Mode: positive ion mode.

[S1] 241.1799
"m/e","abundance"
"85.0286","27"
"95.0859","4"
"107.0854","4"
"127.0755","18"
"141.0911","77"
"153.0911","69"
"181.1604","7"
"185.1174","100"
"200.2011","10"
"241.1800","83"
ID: Ion formula C14H25O3+; adduct and structure open. (p = 1.00). Eluted at 10.0 min.
Fragment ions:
  85.0286 C4H5O2+ (C10H20O lost)
  95.0859 C7H11+ (C7H14O3 lost)
  107.0854 C8H11+ (C6H14O3 lost)
  127.0755 C7H11O2+ (C7H14O lost)
  141.0911 C8H13O2+ (C6H12O lost)
  153.0911 C9H13O2+ (C5H12O lost)
  185.1174 C10H17O3+ (C4H8 lost)
  241.1800 C14H25O3+ (precursor)

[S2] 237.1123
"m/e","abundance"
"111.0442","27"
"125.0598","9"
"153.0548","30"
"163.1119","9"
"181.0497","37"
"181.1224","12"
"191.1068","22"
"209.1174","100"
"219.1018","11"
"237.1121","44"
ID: Ion formula C13H17O4+; adduct and structure open. (p = 0.99). Eluted at 10.0 min.
Fragment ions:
  111.0442 C6H7O2+ (C7H10O2 lost)
  125.0598 C7H9O2+ (C6H8O2 lost)
  153.0548 C8H9O3+ (C5H8O lost)
  163.1119 C11H15O+ (C2H2O3 lost)
  181.0497 C9H9O4+ (C4H8 lost)
  181.1224 C11H17O2+ (C2O2 lost)
  191.1068 C12H15O2+ (CH2O2 lost)
  209.1174 C12H17O3+ (CO lost)
  219.1018 C13H15O3+ (H2O lost)
  237.1121 C13H17O4+ (precursor)

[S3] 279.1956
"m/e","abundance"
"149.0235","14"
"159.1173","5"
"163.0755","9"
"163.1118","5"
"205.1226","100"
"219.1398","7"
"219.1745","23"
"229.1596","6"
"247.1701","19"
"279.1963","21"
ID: Ion formula C17H27O3+; adduct and structure open. (p = 1.00). Eluted at 10.0 min.
Fragment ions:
  159.1173 C12H15+ (C5H12O3 lost)
  163.0755 C10H11O2+ (C7H16O lost)
  163.1118 C11H15O+ (C6H12O2 lost)
  205.1226 C13H17O2+ (C4H10O lost)
  219.1745 C15H23O+ (C2H4O2 lost)
  229.1596 C16H21O+ (CH6O2 lost)
  247.1701 C16H23O2+ (CH4O lost)
  279.1963 C17H27O3+ (precursor)

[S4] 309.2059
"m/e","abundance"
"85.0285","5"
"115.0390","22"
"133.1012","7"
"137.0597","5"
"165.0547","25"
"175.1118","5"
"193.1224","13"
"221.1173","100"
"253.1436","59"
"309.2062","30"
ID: Ion formula C18H29O4+; adduct and structure open. (p = 0.99). Eluted at 10.0 min.
Fragment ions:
  85.0285 C4H5O2+
  115.0390 C5H7O3+ (C13H22O lost)
  133.1012 C10H13+ (C8H16O4 lost)
  137.0597 C8H9O2+ (C10H20O2 lost)
  165.0547 C9H9O3+ (C9H20O lost)
  175.1118 C12H15O+ (C6H14O3 lost)
  193.1224 C12H17O2+ (C6H12O2 lost)
  221.1173 C13H17O3+ (C5H12O lost)
  253.1436 C14H21O4+ (C4H8 lost)
  309.2062 C18H29O4+ (precursor)

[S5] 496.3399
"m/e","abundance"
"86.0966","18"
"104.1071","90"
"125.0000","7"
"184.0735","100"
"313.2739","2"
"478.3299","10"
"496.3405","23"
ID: LPC 16:0, C24H50NO7P, [M+H]+; lysophosphatidylcholine by its class-specific fragments. Eluted at 10.0 min.
Fragment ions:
  86.0966 C5H12N+
  104.1071 C5H14NO+
  125.0000 C2H6O4P+
  184.0735 C5H15NO4P+
  478.3299 C24H49NO6P+ (H2O lost)
  496.3405 C24H51NO7P+ (precursor)

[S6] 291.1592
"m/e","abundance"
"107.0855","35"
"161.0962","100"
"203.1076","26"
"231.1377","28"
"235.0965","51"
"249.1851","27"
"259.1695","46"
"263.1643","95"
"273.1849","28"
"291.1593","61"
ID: Ion formula C17H23O4+; adduct and structure open. (p = 0.96). Eluted at 10.1 min.
Fragment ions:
  107.0855 C8H11+ (C9H12O4 lost)
  161.0962 C11H13O+ (C6H10O3 lost)
  203.1076 C13H15O2+ (C4H8O2 lost)
  231.1377 C15H19O2+ (C2H4O2 lost)
  235.0965 C13H15O4+ (C4H8 lost)
  263.1643 C16H23O3+ (CO lost)
  291.1593 C17H23O4+ (precursor)

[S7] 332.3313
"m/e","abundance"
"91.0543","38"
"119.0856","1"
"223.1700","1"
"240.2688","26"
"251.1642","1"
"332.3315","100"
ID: [M]+ of C23H42N: Benzyl-dimethyl-tetradecylammonium, CCCCCCCCCCCCCC[N+](C)(C)Cc1ccccc1, or an isomer much like it. Likely class: Benzene and substituted derivatives. (p = 0.98). Eluted at 10.1 min.
Ranked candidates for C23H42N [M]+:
  Benzyl-dimethyl-tetradecylammonium, CCCCCCCCCCCCCC[N+](C)(C)Cc1ccccc1: 98%
  something else: 2%
Fragment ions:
  91.0543 C7H7+
  240.2688 C16H34N+ (C7H8 lost)
  332.3315 C23H42N+ (precursor)

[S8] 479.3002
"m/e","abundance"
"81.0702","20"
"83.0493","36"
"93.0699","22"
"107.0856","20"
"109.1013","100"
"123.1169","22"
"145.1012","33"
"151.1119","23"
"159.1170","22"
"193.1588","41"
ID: Ion formula C27H43O7+; adduct and structure open. (p = 1.00). Eluted at 10.2 min.
Fragment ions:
  81.0702 C6H9+
  83.0493 C5H7O+
  93.0699 C7H9+
  107.0856 C8H11+
  109.1013 C8H13+
  123.1169 C9H15+
  145.1012 C11H13+
  151.1119 C10H15O+
  159.1170 C12H15+
  193.1588 C13H21O+

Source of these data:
Source given for the study: Ocean Environmental Samples
MS platform: Q Exactive
Study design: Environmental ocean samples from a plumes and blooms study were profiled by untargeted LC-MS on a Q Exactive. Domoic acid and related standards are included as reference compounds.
This injection: method: Q Exactive LC-MS
Data set: 220420 PlumesBlooms EnvMetabOrbi
Accession: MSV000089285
